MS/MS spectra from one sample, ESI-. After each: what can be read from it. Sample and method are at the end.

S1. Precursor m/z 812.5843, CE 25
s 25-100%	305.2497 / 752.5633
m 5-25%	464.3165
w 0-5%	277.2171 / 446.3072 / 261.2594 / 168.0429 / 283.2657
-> Likely formula C44H82NO7P ([M+HCOO]-, ion C45H83NO9P-). Estimated probability 0.97. tR 651 s.
Peak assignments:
- 752.5633 C43H79NO7P- loss of C2H4O2
- 464.3165 C23H47NO6P-
- 305.2497 C20H33O2-

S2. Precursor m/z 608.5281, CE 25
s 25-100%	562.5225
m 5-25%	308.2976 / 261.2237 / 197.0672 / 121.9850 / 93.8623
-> The ion is C37H70NO5-. Likely class: Fatty Acyls. Estimated probability 1.00. tR 652 s.
Peak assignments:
- 562.5225 C36H68NO3- loss of CH2O2
- 308.2976 C20H38NO-
- 261.2237 C18H29O-

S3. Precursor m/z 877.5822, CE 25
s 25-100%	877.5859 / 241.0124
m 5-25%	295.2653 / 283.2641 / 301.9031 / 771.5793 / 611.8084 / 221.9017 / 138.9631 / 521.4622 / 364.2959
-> [M-H]- of PI 18:0_19:1, C46H87O13P (rule-based lipid annotation). tR 650 s.
Peak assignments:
- 877.5859 C46H86O13P- precursor
- 295.2653 C19H35O2-
- 241.0124 C6H10O8P-

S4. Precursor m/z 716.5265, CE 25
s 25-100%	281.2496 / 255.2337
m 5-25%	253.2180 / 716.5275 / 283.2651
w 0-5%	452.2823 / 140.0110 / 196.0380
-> phosphatidylethanolamine; PE 16:0_18:1; C39H76NO8P; [M-H]-. tR 657 s.
Peak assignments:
- 716.5275 C39H75NO8P- precursor
- 283.2651 C18H35O2-
- 281.2496 C18H33O2-
- 255.2337 C16H31O2-
- 253.2180 C16H29O2-

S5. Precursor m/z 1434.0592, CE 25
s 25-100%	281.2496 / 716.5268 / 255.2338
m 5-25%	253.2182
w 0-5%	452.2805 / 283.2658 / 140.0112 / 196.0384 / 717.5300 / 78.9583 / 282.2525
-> The ion is C78H151N2O16P2-. Another ion of the same compound would help confirm this. Estimated probability 0.98. tR 653 s.
Peak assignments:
- 452.2805 C21H43NO7P-
- 281.2496 C18H33O2-
- 255.2338 C16H31O2-
- 253.2182 C16H29O2-

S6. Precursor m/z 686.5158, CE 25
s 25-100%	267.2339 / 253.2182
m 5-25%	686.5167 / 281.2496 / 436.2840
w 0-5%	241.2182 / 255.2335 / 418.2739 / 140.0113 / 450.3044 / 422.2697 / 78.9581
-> The ion is C38H73NO7P-. Estimated probability 1.00. tR 657 s.
Peak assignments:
- 686.5167 C38H73NO7P- precursor
- 436.2840 C21H43NO6P-
- 281.2496 C18H33O2-
- 267.2339 C17H31O2-
- 253.2182 C16H29O2-
- 241.2182 C15H29O2-

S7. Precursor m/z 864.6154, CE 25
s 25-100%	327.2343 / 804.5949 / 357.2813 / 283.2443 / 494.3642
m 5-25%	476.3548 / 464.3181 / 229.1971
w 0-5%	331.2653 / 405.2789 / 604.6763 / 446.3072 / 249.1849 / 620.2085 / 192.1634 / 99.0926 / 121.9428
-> [M+HCOO]- of PC O-40:6, C48H86NO7P. Estimated probability 0.94. tR 659 s.
Peak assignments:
- 804.5949 C47H83NO7P- loss of C2H4O2
- 464.3181 C30H42NO3-
- 357.2813 C24H37O2-
- 327.2343 C22H31O2-
- 283.2443 C21H31-
- 229.1971 C17H25-

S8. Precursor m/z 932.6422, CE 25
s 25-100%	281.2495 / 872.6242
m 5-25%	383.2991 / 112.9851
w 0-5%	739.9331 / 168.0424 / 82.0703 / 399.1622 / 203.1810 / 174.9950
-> Likely formula C52H90NO8P ([M+HCOO]-, ion C53H91NO10P-). Estimated probability 0.99. tR 649 s.
Peak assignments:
- 281.2495 C18H33O2-

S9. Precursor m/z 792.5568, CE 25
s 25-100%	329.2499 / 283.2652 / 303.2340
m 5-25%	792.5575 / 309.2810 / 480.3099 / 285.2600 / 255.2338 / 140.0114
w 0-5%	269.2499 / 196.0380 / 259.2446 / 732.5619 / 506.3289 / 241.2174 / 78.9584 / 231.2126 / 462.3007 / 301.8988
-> [M-H]- of PE 40:5, C45H80NO8P (rule-based lipid annotation). tR 658 s.
Peak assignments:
- 792.5575 C45H79NO8P- precursor
- 480.3099 C23H47NO7P-
- 329.2499 C22H33O2-
- 309.2810 C20H37O2-
- 303.2340 C20H31O2-
- 285.2600 C21H33-
- 283.2652 C18H35O2-
- 269.2499 C17H33O2-
- 255.2338 C16H31O2-
- 196.0380 C5H11NO5P-
- 140.0114 C2H7NO4P-

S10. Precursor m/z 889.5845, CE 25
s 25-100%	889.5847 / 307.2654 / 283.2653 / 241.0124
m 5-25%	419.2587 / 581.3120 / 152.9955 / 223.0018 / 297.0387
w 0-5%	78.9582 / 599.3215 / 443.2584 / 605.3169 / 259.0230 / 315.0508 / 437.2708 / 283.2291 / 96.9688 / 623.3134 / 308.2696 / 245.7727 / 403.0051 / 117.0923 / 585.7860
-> Head-group and chain ions give phosphatidylinositol: PI 18:0_20:2, C47H87O13P, [M-H]-. tR 648 s.
Peak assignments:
- 889.5847 C47H86O13P- precursor
- 599.3215 C27H52O12P-
- 581.3120 C27H50O11P-
- 443.2584 C23H40O6P-
- 419.2587 C21H40O6P-
- 307.2654 C20H35O2-
- 297.0387 C9H14O9P-
- 283.2653 C18H35O2-
- 259.0230 C6H12O9P-
- 241.0124 C6H10O8P-
- 223.0018 C6H8O7P-
- 152.9955 C3H6O5P-

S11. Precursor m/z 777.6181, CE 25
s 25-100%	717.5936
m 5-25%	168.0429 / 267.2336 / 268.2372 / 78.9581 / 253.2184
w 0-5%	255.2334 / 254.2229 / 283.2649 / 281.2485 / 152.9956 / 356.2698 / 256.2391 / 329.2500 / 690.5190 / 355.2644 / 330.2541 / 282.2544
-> [M+HCOO]- of SM 36:0;O2, C41H85N2O6P (rule-based lipid annotation). tR 653 s.
Peak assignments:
- 717.5936 C40H82N2O6P- loss of C2H4O2
- 267.2336 C17H31O2-
- 255.2334 C16H31O2-
- 253.2184 C16H29O2-
- 168.0429 C4H11NO4P-

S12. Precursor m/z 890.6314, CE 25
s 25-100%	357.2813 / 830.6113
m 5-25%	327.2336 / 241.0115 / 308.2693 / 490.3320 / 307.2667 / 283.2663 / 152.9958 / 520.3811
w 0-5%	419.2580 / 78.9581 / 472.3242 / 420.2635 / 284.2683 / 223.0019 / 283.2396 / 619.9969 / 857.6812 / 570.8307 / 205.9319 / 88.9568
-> [M+HCOO]- of PC O-42:7, C50H88NO7P. Estimated probability 0.96. tR 658 s.
Peak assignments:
- 830.6113 C49H85NO7P- loss of C2H4O2
- 520.3811 C34H50NO3-
- 490.3320 C25H49NO6P-
- 419.2580 C21H40O6P-
- 357.2813 C24H37O2-
- 327.2336 C22H31O2-
- 152.9958 C3H6O5P-

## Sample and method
Source: Homo sapiens
Acquired on: ABI Sciex 6600 TripleTOF
Genotype: wild type
Material: Cultured cells
Strain: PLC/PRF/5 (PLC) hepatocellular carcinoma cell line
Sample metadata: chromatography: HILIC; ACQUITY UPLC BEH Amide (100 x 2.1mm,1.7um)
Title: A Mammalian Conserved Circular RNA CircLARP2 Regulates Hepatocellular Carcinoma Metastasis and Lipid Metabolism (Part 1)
